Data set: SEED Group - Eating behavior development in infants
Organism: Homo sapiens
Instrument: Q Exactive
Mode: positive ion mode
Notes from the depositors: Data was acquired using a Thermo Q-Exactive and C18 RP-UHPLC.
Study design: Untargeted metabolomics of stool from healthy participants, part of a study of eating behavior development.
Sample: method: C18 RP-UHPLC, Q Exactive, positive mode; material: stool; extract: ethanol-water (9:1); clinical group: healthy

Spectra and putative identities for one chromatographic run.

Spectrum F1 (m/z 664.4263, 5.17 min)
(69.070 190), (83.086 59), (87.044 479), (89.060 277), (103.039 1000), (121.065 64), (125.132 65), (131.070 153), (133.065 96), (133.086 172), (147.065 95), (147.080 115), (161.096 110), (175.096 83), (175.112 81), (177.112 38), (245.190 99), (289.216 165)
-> C33H62NO12+; most likely C33H58O12 as [M+NH4]+. No structure assigned. Likely class: Benzene and substituted derivatives.
Annotated peaks: 289.216 = C19H29O2+ | 245.190 = C17H25O+ | 175.112 = C12H15O+ | 175.096 = C8H15O4+ | 161.096 = C11H13O+ | 147.080 = C10H11O+ | 147.065 = C6H11O4+ | 133.086 = C6H13O3+ | 133.065 = C9H9O+ | 131.070 = C6H11O3+ | 125.132 = C9H17+ | 121.065 = C8H9O+ | 103.039 = C4H7O3+ | 89.060 = C4H9O2+ | 87.044 = C4H7O2+ | 83.086 = C6H11+ | 69.070 = C5H9+

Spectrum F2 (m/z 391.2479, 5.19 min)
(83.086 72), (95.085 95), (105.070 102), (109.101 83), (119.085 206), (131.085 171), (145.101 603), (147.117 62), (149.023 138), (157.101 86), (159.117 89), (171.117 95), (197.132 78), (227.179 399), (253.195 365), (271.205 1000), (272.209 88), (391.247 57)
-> C23H35O5+; most likely C23H34O5 as [M+H]+. No structure assigned. Likely class: Steroids and steroid derivatives.
Annotated peaks: 391.247 = C23H35O5+ precursor | 271.205 = C19H27O+ (C4H8O4 lost) | 253.195 = C19H25+ (C4H10O5 lost) | 227.179 = C17H23+ (C6H12O5 lost) | 197.132 = C15H17+ (C8H18O5 lost) | 171.117 = C13H15+ | 159.117 = C12H15+ | 157.101 = C12H13+ | 149.023 = C8H5O3+ | 147.117 = C11H15+ | 145.101 = C11H13+ | 131.085 = C10H11+ | 119.085 = C9H11+ | 109.101 = C8H13+ | 105.070 = C8H9+ | 95.085 = C7H11+ | 83.086 = C6H11+

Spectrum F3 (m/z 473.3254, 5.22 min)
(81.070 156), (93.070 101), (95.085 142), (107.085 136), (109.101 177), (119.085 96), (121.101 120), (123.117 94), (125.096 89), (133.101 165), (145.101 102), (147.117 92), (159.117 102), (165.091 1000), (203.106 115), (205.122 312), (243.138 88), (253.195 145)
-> Ion formula C29H45O5+; adduct and structure open. Likely class: Prenol lipids.
Annotated peaks: 253.195 = C19H25+ | 243.138 = C16H19O2+ | 205.122 = C13H17O2+ | 203.106 = C13H15O2+ | 165.091 = C10H13O2+ | 159.117 = C12H15+ | 147.117 = C11H15+ | 145.101 = C11H13+ | 133.101 = C10H13+ | 125.096 = C8H13O+ | 123.117 = C9H15+ | 121.101 = C9H13+ | 119.085 = C9H11+ | 109.101 = C8H13+ | 107.085 = C8H11+ | 95.085 = C7H11+ | 93.070 = C7H9+ | 81.070 = C6H9+
Possible structures for C29H44O5 [M+H]+ (probability): COc1cc(C)c(OC)c(CC=C(C)CC(O)C=C(C)CCCC(C)C(=O)CC2OC2(C)C)c1 5% | COc1cc(C)c(OC)c(CC=C(C)CC(=O)C=C(C)CCCC(C)C(=O)CCC(C)(C)O)c1 4% | COc1cc(C)c(OC)c(CC=C(C)CC(O)C=C(C)CCC=C(C)C2CC(O)C(C)(C)O2)c1 4% | COc1cc(C)c(OC)c(CC=C(C)CC(=O)CC2(C)CCCC2(C)C(=O)CCC(C)(C)O)c1 3% | COc1cc(C)c(OC)c(CC=C(C)CC(=O)C=C(C)CCC=C(C)CCC(O)C(C)(C)O)c1 3% | none of these 81%

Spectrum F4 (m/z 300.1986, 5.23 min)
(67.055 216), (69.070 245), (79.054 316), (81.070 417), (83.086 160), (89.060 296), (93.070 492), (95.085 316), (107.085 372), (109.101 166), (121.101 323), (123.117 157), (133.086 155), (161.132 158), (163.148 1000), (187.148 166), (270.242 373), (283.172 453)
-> Ion formula C16H30NO2S+; adduct and structure open.
Annotated peaks: 283.172 = C16H27O2S+ (NH3 lost) | 187.148 = C14H19+ (C2H11NO2S lost) | 163.148 = C12H19+ (C4H11NO2S lost) | 161.132 = C12H17+ (C4H13NO2S lost) | 123.117 = C9H15+ (C7H15NO2S lost) | 121.101 = C9H13+ (C7H17NO2S lost) | 109.101 = C8H13+ (C8H17NO2S lost) | 107.085 = C8H11+ (C8H19NO2S lost) | 95.085 = C7H11+ | 93.070 = C7H9+ | 83.086 = C6H11+ | 81.070 = C6H9+ | 79.054 = C6H7+ | 69.070 = C5H9+ | 67.055 = C5H7+

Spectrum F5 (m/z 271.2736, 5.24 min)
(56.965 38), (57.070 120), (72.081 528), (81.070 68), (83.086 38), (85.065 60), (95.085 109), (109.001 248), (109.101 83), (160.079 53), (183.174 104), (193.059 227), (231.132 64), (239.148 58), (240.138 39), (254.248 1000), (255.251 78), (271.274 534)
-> C16H35N2O+; most likely C16H34N2O as [M+H]+. No structure assigned. Likely class: Fatty Acyls.
Annotated peaks: 271.274 = C16H35N2O+ precursor | 254.248 = C16H32NO+ (NH3 lost) | 183.174 = C12H23O+ (C4H12N2 lost) | 109.101 = C8H13+ (C8H22N2O lost) | 95.085 = C7H11+ (C9H24N2O lost) | 85.065 = C5H9O+ (C11H26N2 lost) | 81.070 = C6H9+ (C10H26N2O lost) | 72.081 = C4H10N+ (C12H25NO lost) | 57.070 = C4H9+
Possible structures for C16H34N2O [M+H]+ (probability): putrescine-C12:0, CCCCCCCCCCCC(=O)NCCCCN 30% | none of these 70%

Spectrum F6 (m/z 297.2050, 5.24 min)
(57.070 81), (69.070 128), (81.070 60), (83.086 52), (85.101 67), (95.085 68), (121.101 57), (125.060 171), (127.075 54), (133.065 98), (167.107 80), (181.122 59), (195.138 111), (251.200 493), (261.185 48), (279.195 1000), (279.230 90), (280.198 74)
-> Ion formula C17H29O4+; adduct and structure open.
Annotated peaks: 279.195 = C17H27O3+ (H2O lost) | 261.185 = C17H25O2+ (2 H2O lost) | 251.200 = C16H27O2+ (CH2O2 lost) | 195.138 = C12H19O2+ (C5H10O2 lost) | 181.122 = C11H17O2+ (C6H12O2 lost) | 167.107 = C10H15O2+ (C7H14O2 lost) | 133.065 = C9H9O+ (C8H20O3 lost) | 127.075 = C7H11O2+ (C10H18O2 lost) | 125.060 = C7H9O2+ (C10H20O2 lost) | 121.101 = C9H13+ (C8H16O4 lost) | 95.085 = C7H11+ | 85.101 = C6H13+ | 83.086 = C6H11+ | 81.070 = C6H9+ | 69.070 = C5H9+ | 57.070 = C4H9+

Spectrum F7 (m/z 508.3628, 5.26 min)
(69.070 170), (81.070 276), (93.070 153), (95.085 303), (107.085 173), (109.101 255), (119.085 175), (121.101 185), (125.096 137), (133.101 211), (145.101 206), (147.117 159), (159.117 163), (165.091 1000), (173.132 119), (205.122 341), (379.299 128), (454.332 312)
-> Ion formula C29H50NO6+; adduct and structure open.
Annotated peaks: 454.332 = C29H44NO3+ (3 H2O lost) | 379.299 = C27H39O+ (C2H11NO5 lost) | 205.122 = C13H17O2+ | 173.132 = C13H17+ | 165.091 = C10H13O2+ | 159.117 = C12H15+ | 147.117 = C11H15+ | 145.101 = C11H13+ | 133.101 = C10H13+ | 125.096 = C8H13O+ | 121.101 = C9H13+ | 119.085 = C9H11+ | 109.101 = C8H13+ | 107.085 = C8H11+ | 95.085 = C7H11+ | 93.070 = C7H9+ | 81.070 = C6H9+ | 69.070 = C5H9+

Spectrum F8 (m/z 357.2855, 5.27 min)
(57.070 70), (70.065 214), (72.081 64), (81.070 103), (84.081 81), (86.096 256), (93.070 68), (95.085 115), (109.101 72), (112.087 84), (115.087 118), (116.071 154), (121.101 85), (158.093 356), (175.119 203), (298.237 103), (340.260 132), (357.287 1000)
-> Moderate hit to Arg-C12:0, CCCCCCCCCCCC(=O)NC(CCCN=C(N)N)C(=O)O; C18H36N4O3 as [M+H]+. The formula is firmer than the structure. Chain, branch and double-bond positions are not determined. Class: Carboxylic acids and derivatives.
Annotated peaks: 357.287 = C18H37N4O3+ precursor | 340.260 = C18H34N3O3+ (NH3 lost) | 298.237 = C17H32NO3+ (CH5N3 lost) | 175.119 = C6H15N4O2+ (C12H22O lost) | 158.093 = C6H12N3O2+ (C12H25NO lost) | 121.101 = C9H13+ | 116.071 = C5H10NO2+ | 115.087 = C5H11N2O+ | 112.087 = C5H10N3+ | 109.101 = C8H13+ | 95.085 = C7H11+ | 93.070 = C7H9+ | 81.070 = C6H9+ | 72.081 = C4H10N+ | 70.065 = C4H8N+ | 57.070 = C4H9+

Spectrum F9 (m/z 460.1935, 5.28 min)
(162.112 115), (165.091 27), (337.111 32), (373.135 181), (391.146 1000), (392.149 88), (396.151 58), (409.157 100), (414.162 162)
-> No annotation.

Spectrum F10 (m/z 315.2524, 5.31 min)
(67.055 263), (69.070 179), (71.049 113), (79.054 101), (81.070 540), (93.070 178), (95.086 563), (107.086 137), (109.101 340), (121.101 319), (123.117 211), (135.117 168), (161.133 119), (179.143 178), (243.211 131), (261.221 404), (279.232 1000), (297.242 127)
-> C18H35O4+; most likely C18H34O4 as [M+H]+. No structure assigned.
Annotated peaks: 297.242 = C18H33O3+ (H2O lost) | 279.232 = C18H31O2+ (2 H2O lost) | 261.221 = C18H29O+ (3 H2O lost) | 243.211 = C18H27+ (H8O4 lost) | 161.133 = C12H17+ (C6H18O4 lost) | 135.117 = C10H15+ (C8H20O4 lost) | 123.117 = C9H15+ (C9H20O4 lost) | 121.101 = C9H13+ (C9H22O4 lost) | 109.101 = C8H13+ | 107.086 = C8H11+ | 95.086 = C7H11+ | 93.070 = C7H9+ | 81.070 = C6H9+ | 79.054 = C6H7+ | 71.049 = C4H7O+ | 69.070 = C5H9+ | 67.055 = C5H7+
Possible structures for C18H34O4 [M+H]+ (probability): 18-hydroxy-(9,10)-epoxy-octadecanoate, O=C(O)CCCCCCCC1OC1CCCCCCCCO 10% | none of these 90%

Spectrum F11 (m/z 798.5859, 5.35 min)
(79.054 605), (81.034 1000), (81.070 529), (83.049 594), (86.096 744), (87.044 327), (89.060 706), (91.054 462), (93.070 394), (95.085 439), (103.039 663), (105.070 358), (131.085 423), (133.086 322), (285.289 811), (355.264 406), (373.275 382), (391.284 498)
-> Ion formula C48H80NO8+; adduct and structure open. This ion alone may not settle the call.
Annotated peaks: 391.284 = C24H39O4+ | 373.275 = C24H37O3+ | 355.264 = C24H35O2+ | 131.085 = C10H11+ | 105.070 = C8H9+ | 103.039 = C4H7O3+ | 95.085 = C7H11+ | 93.070 = C7H9+ | 91.054 = C7H7+ | 87.044 = C4H7O2+ | 86.096 = C5H12N+ | 83.049 = C5H7O+ | 81.070 = C6H9+ | 81.034 = C5H5O+ | 79.054 = C6H7+

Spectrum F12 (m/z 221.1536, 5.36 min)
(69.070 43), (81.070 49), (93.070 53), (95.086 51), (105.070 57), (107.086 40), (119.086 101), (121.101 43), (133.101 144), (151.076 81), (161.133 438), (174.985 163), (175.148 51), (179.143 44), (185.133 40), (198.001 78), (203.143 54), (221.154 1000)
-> Ion formula C14H21O2+; adduct and structure open.
Annotated peaks: 221.154 = C14H21O2+ precursor | 203.143 = C14H19O+ (H2O lost) | 185.133 = C14H17+ (2 H2O lost) | 179.143 = C12H19O+ (C2H2O lost) | 175.148 = C13H19+ (CH2O2 lost) | 161.133 = C12H17+ (C2H4O2 lost) | 151.076 = C9H11O2+ (C5H10 lost) | 133.101 = C10H13+ (C4H8O2 lost) | 121.101 = C9H13+ (C5H8O2 lost) | 119.086 = C9H11+ (C5H10O2 lost) | 107.086 = C8H11+ (C6H10O2 lost) | 105.070 = C8H9+ (C6H12O2 lost) | 95.086 = C7H11+ (C7H10O2 lost) | 93.070 = C7H9+ (C7H12O2 lost) | 81.070 = C6H9+ (C8H12O2 lost) | 69.070 = C5H9+ (C9H12O2 lost)

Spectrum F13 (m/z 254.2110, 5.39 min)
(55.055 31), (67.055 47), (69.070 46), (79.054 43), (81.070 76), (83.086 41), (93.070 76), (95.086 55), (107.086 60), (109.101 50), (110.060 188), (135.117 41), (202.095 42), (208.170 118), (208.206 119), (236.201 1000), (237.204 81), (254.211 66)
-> Ion formula C15H28NO2+; adduct and structure open.
Annotated peaks: 254.211 = C15H28NO2+ precursor | 236.201 = C15H26NO+ (H2O lost) | 208.206 = C14H26N+ (CH2O2 lost) | 208.170 = C13H22NO+ (C2H6O lost) | 135.117 = C10H15+ (C5H13NO2 lost) | 110.060 = C6H8NO+ (C9H20O lost) | 109.101 = C8H13+ (C7H15NO2 lost) | 107.086 = C8H11+ (C7H17NO2 lost) | 95.086 = C7H11+ (C8H17NO2 lost) | 93.070 = C7H9+ (C8H19NO2 lost) | 83.086 = C6H11+ (C9H17NO2 lost) | 81.070 = C6H9+ (C9H19NO2 lost) | 79.054 = C6H7+ (C9H21NO2 lost) | 69.070 = C5H9+ (C10H19NO2 lost) | 67.055 = C5H7+ (C10H21NO2 lost)

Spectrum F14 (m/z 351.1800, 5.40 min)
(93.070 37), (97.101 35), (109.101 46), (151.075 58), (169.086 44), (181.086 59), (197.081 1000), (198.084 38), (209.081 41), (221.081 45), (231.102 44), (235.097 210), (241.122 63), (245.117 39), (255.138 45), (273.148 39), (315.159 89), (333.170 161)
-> Ion formula C19H27O6+; adduct and structure open.
Annotated peaks: 333.170 = C19H25O5+ (H2O lost) | 315.159 = C19H23O4+ (2 H2O lost) | 255.138 = C17H19O2+ (C2H8O4 lost) | 241.122 = C16H17O2+ (C3H10O4 lost) | 235.097 = C13H15O4+ (C6H12O2 lost) | 231.102 = C14H15O3+ (C5H12O3 lost) | 221.081 = C12H13O4+ (C7H14O2 lost) | 209.081 = C11H13O4+ (C8H14O2 lost) | 197.081 = C10H13O4+ (C9H14O2 lost) | 181.086 = C10H13O3+ (C9H14O3 lost) | 169.086 = C9H13O3+ (C10H14O3 lost) | 151.075 = C9H11O2+ | 109.101 = C8H13+

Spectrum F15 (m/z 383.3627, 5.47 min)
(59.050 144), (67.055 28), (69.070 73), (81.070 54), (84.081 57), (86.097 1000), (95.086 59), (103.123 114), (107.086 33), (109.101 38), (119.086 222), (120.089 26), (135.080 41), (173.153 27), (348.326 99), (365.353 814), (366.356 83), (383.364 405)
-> C23H47N2O2+; most likely C23H46N2O2 as [M+H]+. No structure assigned. Likely class: Fatty Acyls.
Annotated peaks: 383.364 = C23H47N2O2+ precursor | 365.353 = C23H45N2O+ (H2O lost) | 348.326 = C23H42NO+ (H2O + NH3 lost) | 135.080 = C9H11O+ | 119.086 = C9H11+ | 103.123 = C5H15N2+ | 95.086 = C7H11+ | 86.097 = C5H12N+ | 84.081 = C5H10N+ | 81.070 = C6H9+ | 69.070 = C5H9+ | 59.050 = C3H7O+

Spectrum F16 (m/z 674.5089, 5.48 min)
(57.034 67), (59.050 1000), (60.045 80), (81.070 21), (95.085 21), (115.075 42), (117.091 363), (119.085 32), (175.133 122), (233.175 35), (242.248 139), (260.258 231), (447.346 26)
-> Ion formula C33H72NO12+; adduct and structure open. Likely class: Organooxygen compounds.
Annotated peaks: 260.258 = C15H34NO2+ | 242.248 = C15H32NO+ | 175.133 = C9H19O3+ | 117.091 = C6H13O2+ | 115.075 = C6H11O2+ | 59.050 = C3H7O+ | 57.034 = C3H5O+

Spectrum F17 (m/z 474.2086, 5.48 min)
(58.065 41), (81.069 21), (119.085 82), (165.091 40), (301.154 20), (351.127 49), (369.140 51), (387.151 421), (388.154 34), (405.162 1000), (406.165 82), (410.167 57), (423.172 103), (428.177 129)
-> Unknown.

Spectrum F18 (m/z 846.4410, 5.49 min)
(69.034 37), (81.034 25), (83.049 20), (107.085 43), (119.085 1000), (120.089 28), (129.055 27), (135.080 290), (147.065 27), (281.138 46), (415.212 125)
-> Unassigned.

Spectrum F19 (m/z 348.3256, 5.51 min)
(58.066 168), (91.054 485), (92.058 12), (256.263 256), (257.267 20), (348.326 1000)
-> Ion formula C23H42NO+; adduct and structure open. Likely class: Benzene and substituted derivatives.
Annotated peaks: 348.326 = C23H42NO+ precursor | 256.263 = C16H34NO+ (C7H8 lost) | 91.054 = C7H7+ | 58.066 = C3H8N+

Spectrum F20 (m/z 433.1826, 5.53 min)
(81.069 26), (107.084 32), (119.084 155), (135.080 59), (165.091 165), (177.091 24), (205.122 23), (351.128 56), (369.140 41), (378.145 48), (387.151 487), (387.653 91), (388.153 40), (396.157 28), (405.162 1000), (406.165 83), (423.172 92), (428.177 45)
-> Unassigned.

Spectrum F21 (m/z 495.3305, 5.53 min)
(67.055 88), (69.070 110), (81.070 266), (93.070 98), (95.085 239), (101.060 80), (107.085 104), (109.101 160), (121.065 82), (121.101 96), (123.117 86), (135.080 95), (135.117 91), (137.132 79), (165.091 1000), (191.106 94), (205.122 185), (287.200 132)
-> Ion formula C28H47O7+; adduct and structure open.
Annotated peaks: 287.200 = C19H27O2+ | 205.122 = C13H17O2+ | 191.106 = C12H15O2+ | 165.091 = C10H13O2+ | 137.132 = C10H17+ | 135.117 = C10H15+ | 135.080 = C9H11O+ | 123.117 = C9H15+ | 121.101 = C9H13+ | 121.065 = C8H9O+ | 109.101 = C8H13+ | 107.085 = C8H11+ | 101.060 = C5H9O2+ | 95.085 = C7H11+ | 93.070 = C7H9+ | 81.070 = C6H9+ | 69.070 = C5H9+ | 67.055 = C5H7+

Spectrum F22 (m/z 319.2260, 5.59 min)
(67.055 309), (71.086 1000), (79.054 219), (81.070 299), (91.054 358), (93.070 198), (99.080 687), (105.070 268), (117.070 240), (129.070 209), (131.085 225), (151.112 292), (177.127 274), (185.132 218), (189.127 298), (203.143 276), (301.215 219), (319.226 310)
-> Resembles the [M+H-H2O]+ spectrum of FA 20:4;O (m/z 303.2319); the precursor differs by +O. 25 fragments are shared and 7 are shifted. Ion formula C20H31O3+. The link is tentative.
Annotated peaks: 319.226 = C20H31O3+ precursor | 301.215 = C20H29O2+ (H2O lost) | 189.127 = C13H17O+ (C7H14O2 lost) | 177.127 = C12H17O+ (C8H14O2 lost) | 151.112 = C10H15O+ (C10H16O2 lost) | 131.085 = C10H11+ (C10H20O3 lost) | 129.070 = C10H9+ (C10H22O3 lost) | 117.070 = C9H9+ | 105.070 = C8H9+ | 99.080 = C6H11O+ | 93.070 = C7H9+ | 91.054 = C7H7+ | 81.070 = C6H9+ | 79.054 = C6H7+ | 71.086 = C5H11+ | 67.055 = C5H7+

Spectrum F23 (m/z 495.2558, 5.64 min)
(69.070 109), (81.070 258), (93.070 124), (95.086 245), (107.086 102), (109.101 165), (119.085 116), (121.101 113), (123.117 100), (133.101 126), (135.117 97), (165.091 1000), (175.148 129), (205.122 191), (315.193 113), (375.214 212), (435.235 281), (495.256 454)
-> C24H40NaO9+; most likely C24H40O9 as [M+Na]+. No structure assigned. This ion alone may not settle the call.
Annotated peaks: 495.256 = C24H40NaO9+ precursor | 435.235 = C22H36NaO7+ (C2H4O2 lost) | 375.214 = C20H32NaO5+ (C4H8O4 lost) | 315.193 = C18H28NaO3+ (C6H12O6 lost) | 205.122 = C13H17O2+ | 175.148 = C13H19+ | 165.091 = C10H13O2+ | 135.117 = C10H15+ | 133.101 = C10H13+ | 123.117 = C9H15+ | 121.101 = C9H13+ | 119.085 = C9H11+ | 109.101 = C8H13+ | 107.086 = C8H11+ | 95.086 = C7H11+ | 93.070 = C7H9+ | 81.070 = C6H9+ | 69.070 = C5H9+

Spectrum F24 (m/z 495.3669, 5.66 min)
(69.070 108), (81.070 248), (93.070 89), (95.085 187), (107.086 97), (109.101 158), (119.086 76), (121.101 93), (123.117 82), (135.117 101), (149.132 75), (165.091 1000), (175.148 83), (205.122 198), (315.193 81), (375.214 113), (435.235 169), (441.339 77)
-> C29H51O6+; most likely C29H50O6 as [M+H]+. No structure assigned.
Annotated peaks: 441.339 = C29H45O3+ (3 H2O lost) | 205.122 = C13H17O2+ | 175.148 = C13H19+ | 165.091 = C10H13O2+ | 149.132 = C11H17+ | 135.117 = C10H15+ | 123.117 = C9H15+ | 121.101 = C9H13+ | 119.086 = C9H11+ | 109.101 = C8H13+ | 107.086 = C8H11+ | 95.085 = C7H11+ | 93.070 = C7H9+ | 81.070 = C6H9+ | 69.070 = C5H9+

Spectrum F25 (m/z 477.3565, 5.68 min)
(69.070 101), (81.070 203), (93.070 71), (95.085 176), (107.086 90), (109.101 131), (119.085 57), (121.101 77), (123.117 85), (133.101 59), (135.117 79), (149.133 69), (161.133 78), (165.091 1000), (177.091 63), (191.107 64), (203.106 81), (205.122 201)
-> Ion formula C29H49O5+; adduct and structure open. Likely class: Prenol lipids.
Annotated peaks: 205.122 = C13H17O2+ | 203.106 = C13H15O2+ | 191.107 = C12H15O2+ | 177.091 = C11H13O2+ | 165.091 = C10H13O2+ | 161.133 = C12H17+ | 149.133 = C11H17+ | 135.117 = C10H15+ | 133.101 = C10H13+ | 123.117 = C9H15+ | 121.101 = C9H13+ | 119.085 = C9H11+ | 109.101 = C8H13+ | 107.086 = C8H11+ | 95.085 = C7H11+ | 93.070 = C7H9+ | 81.070 = C6H9+ | 69.070 = C5H9+

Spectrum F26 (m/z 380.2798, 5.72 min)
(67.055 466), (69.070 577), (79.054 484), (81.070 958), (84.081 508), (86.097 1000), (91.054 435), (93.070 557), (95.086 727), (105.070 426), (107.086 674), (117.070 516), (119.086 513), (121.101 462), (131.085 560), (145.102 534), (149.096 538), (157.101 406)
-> Ion formula C22H38NO4+; adduct and structure open.
Annotated peaks: 157.101 = C12H13+ | 149.096 = C10H13O+ | 145.102 = C11H13+ | 131.085 = C10H11+ | 121.101 = C9H13+ | 119.086 = C9H11+ | 117.070 = C9H9+ | 107.086 = C8H11+ | 105.070 = C8H9+ | 95.086 = C7H11+ | 93.070 = C7H9+ | 91.054 = C7H7+ | 81.070 = C6H9+ | 79.054 = C6H7+ | 69.070 = C5H9+ | 67.055 = C5H7+

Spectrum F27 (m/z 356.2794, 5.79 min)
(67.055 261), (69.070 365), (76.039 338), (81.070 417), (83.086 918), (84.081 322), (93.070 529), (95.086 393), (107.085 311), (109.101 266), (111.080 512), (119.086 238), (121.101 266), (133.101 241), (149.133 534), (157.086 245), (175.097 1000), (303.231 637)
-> Ion formula C20H38NO4+; adduct and structure open.
Annotated peaks: 303.231 = C20H31O2+ (2 H2O + NH3 lost) | 175.097 = C8H15O4+ (C12H23N lost) | 157.086 = C8H13O3+ (C12H25NO lost) | 149.133 = C11H17+ | 133.101 = C10H13+ | 121.101 = C9H13+ | 119.086 = C9H11+ | 111.080 = C7H11O+ | 109.101 = C8H13+ | 107.085 = C8H11+ | 95.086 = C7H11+ | 93.070 = C7H9+ | 83.086 = C6H11+ | 81.070 = C6H9+ | 69.070 = C5H9+ | 67.055 = C5H7+

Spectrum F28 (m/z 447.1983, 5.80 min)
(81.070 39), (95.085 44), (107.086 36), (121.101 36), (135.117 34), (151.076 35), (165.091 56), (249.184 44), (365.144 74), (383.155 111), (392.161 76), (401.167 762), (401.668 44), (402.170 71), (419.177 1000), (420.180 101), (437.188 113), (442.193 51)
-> Not annotated.

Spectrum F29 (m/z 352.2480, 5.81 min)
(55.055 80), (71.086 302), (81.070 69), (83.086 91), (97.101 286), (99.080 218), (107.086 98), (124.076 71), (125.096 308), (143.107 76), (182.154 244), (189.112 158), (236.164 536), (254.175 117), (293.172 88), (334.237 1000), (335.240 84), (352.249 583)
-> Ion formula C20H34NO4+; adduct and structure open. Likely class: Fatty Acyls.
Annotated peaks: 352.249 = C20H34NO4+ precursor | 334.237 = C20H32NO3+ (H2O lost) | 254.175 = C14H24NO3+ (C6H10O lost) | 236.164 = C14H22NO2+ (C6H12O2 lost) | 189.112 = C9H17O4+ (C11H17N lost) | 182.154 = C11H20NO+ (C9H14O3 lost) | 143.107 = C8H15O2+ | 125.096 = C8H13O+ | 124.076 = C7H10NO+ | 107.086 = C8H11+ | 99.080 = C6H11O+ | 97.101 = C7H13+ | 83.086 = C6H11+ | 81.070 = C6H9+ | 71.086 = C5H11+ | 55.055 = C4H7+
